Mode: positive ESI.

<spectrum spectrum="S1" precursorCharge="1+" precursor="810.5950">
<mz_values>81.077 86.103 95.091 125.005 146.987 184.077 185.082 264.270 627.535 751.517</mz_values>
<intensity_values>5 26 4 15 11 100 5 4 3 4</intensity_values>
<ann>"" "" "" "" "" "C12H10NO+" "" "C18H34N+" "" ""</ann>
</spectrum>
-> Composition C44H86NNaO8P+; not identified further. Likely class: Glycerophospholipids. Another ion of the same compound would help confirm this. It comes off at 7.5 min.

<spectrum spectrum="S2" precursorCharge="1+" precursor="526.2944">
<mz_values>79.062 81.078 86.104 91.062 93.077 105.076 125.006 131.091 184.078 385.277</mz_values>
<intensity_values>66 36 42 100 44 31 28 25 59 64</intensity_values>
<ann>"" "" "" "" "" "" "" "" "C12H10NO+" "C25H37O3+"</ann>
</spectrum>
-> Precursor ion composition C27H45NO7P+; no structure assigned. It comes off at 2.9 min.

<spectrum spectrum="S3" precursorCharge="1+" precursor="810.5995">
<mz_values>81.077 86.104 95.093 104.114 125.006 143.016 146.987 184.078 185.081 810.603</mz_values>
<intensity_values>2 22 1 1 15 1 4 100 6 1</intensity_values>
<ann>"" "" "" "" "" "" "" "C12H10NO+" "" "C46H85NO8P+ (precursor)"</ann>
</spectrum>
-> Likely formula C46H84NO8P ([M+H]+, ion C46H85NO8P+). It comes off at 5.6 min.

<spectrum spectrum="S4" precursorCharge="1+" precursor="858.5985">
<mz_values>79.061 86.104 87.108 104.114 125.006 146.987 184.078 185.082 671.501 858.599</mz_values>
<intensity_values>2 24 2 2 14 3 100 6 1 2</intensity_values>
<ann>"" "" "" "" "" "" "C12H10NO+" "" "" "C50H85NO8P+ (precursor)"</ann>
</spectrum>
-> Likely formula C50H84NO8P ([M+H]+, ion C50H85NO8P+). Likely class: Glycerophospholipids. It comes off at 5.2 min.

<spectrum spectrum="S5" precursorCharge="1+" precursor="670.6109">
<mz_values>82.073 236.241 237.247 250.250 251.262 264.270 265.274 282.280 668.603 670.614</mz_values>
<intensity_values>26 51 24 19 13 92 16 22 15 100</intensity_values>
<ann>"" "" "" "C15H33NNa+" "" "" "" "C18H36NO+" "" "C42H81NNaO3+ (precursor)"</ann>
</spectrum>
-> Lipid Cer 42:2;O2 (C42H81NO3, [M+Na]+); chains and positions are not fixed. Another ion of the same compound would help confirm this. It comes off at 6.9 min.

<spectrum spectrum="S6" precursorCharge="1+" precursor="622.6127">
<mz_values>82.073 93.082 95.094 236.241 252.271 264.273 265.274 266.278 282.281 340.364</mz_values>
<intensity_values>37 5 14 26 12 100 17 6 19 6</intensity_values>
<ann>"" "" "" "" "C17H34N+" "" "" "" "C18H36NO+" ""</ann>
</spectrum>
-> Lipid: Cer 18:1;O2/22:0 (C40H79NO3, [M+H]+). It comes off at 6.9 min.

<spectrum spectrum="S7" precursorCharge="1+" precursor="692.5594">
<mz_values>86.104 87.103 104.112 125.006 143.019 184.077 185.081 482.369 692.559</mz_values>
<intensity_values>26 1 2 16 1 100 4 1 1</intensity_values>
<ann>"" "" "" "" "" "C12H10NO+" "" "" "C38H79NO7P+ (precursor)"</ann>
</spectrum>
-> Lipid PC O-30:0 (C38H78NO7P, [M+H]+); chains and positions are not fixed. It comes off at 5.6 min.

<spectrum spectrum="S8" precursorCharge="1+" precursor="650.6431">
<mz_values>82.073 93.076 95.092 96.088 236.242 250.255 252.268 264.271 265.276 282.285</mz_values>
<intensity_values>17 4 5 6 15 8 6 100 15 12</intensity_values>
<ann>"" "" "" "" "" "C17H32N+" "" "C18H34N+" "" ""</ann>
</spectrum>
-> Likely formula C42H83NO3 ([M+H]+, ion C42H84NO3+). Likely class: Sphingolipids. It comes off at 7.7 min.

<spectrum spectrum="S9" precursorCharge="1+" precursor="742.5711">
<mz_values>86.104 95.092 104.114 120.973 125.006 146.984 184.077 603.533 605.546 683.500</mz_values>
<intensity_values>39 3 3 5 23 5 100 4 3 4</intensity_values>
<ann>"" "" "" "" "" "" "C12H10NO+" "" "" "C37H73NaO7P+"</ann>
</spectrum>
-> Composition C40H82NNaO7P+; not identified further. Another ion of the same compound would help confirm this. It comes off at 8.4 min.

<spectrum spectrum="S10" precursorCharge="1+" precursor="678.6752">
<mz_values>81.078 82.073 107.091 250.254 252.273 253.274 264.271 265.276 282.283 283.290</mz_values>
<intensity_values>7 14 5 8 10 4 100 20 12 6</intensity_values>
<ann>"" "" "" "C17H32N+" "" "" "C18H34N+" "" "C18H36NO+" ""</ann>
</spectrum>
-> Level 3: Cer 18:1;O2/26:0 | C44H87NO3 | [M+H]+. It comes off at 8.2 min.

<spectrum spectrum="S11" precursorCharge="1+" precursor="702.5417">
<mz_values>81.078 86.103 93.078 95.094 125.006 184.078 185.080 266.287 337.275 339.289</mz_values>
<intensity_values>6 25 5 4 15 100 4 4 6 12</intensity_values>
<ann>"" "" "" "" "" "C12H10NO+" "" "" "C21H37O3+" "C21H39O3+"</ann>
</spectrum>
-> Composition C39H77NO7P+; not identified further. It comes off at 6.3 min.

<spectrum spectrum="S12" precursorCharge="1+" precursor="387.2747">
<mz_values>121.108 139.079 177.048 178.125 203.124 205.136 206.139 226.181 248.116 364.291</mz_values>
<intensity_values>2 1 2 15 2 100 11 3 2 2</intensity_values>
<ann>"" "" "" "" "" "C12H17N2O+" "" "" "" ""</ann>
</spectrum>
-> Composition C20H36N4NaO2+; not identified further. It comes off at 2.5 min.

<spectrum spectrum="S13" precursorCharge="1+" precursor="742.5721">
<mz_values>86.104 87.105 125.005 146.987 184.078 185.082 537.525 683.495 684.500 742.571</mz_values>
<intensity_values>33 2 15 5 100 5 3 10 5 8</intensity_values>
<ann>"" "" "" "" "C12H10NO+" "" "" "" "C36H72NNaO7P+" "C40H82NNaO7P+ (precursor)"</ann>
</spectrum>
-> Composition C40H82NNaO7P+; not identified further. Likely class: Glycerophospholipids. Another ion of the same compound would help confirm this. It comes off at 8.8 min.

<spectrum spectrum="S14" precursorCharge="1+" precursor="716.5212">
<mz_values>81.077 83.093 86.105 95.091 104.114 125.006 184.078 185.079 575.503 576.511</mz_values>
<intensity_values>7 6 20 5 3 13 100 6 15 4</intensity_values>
<ann>"" "" "" "" "" "" "C12H10NO+" "" "C37H67O4+" "C33H71NO4P+"</ann>
</spectrum>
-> Composition C39H75NO8P+; not identified further. Likely class: Glycerophospholipids. It comes off at 5.1 min.

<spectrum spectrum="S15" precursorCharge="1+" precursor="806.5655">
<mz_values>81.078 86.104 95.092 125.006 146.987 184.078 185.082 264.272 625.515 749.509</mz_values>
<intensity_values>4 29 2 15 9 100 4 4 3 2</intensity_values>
<ann>"" "" "" "" "" "C12H10NO+" "" "C18H34N+" "" ""</ann>
</spectrum>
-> Likely formula C46H80NO8P ([M+H]+, ion C46H81NO8P+). Likely class: Glycerophospholipids. It comes off at 6.2 min.

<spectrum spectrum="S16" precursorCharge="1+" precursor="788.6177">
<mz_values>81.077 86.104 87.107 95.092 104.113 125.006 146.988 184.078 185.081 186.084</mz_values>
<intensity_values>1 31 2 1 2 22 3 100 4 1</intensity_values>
<ann>"" "" "" "" "" "" "" "C12H10NO+" "" ""</ann>
</spectrum>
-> Lipid PC 36:1 (C44H86NO8P, [M+H]+); chains and positions are not fixed. It comes off at 9.0 min.

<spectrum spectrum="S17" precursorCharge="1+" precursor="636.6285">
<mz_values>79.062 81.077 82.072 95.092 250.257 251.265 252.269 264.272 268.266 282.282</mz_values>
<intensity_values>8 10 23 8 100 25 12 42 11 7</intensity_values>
<ann>"" "" "" "" "" "" "" "C18H34N+" "C17H34NO+" "C18H36NO+"</ann>
</spectrum>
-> Cer 41:1;O2, C41H81NO3, [M+H]+; ceramide by its class-specific fragments. It comes off at 7.1 min.

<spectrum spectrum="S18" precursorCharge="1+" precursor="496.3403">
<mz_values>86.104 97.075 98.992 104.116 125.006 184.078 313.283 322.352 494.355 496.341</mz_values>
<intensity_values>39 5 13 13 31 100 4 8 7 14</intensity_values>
<ann>"" "" "" "" "" "C12H10NO+" "" "" "" "C24H51NO7P+ (precursor)"</ann>
</spectrum>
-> Composition C24H51NO7P+; not identified further. Likely class: Glycerophospholipids. It comes off at 3.8 min.

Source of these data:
Species: Mus musculus
MS platform: impact
Sample: time: 8 weeks post-infection; treatment: Leishmania major infection; extract: organic (dichloromethane:methanol 3:1); material: ear tissue, lesion site or matched center
Dataset: Leishmania major ear infection Apr 2017
MassIVE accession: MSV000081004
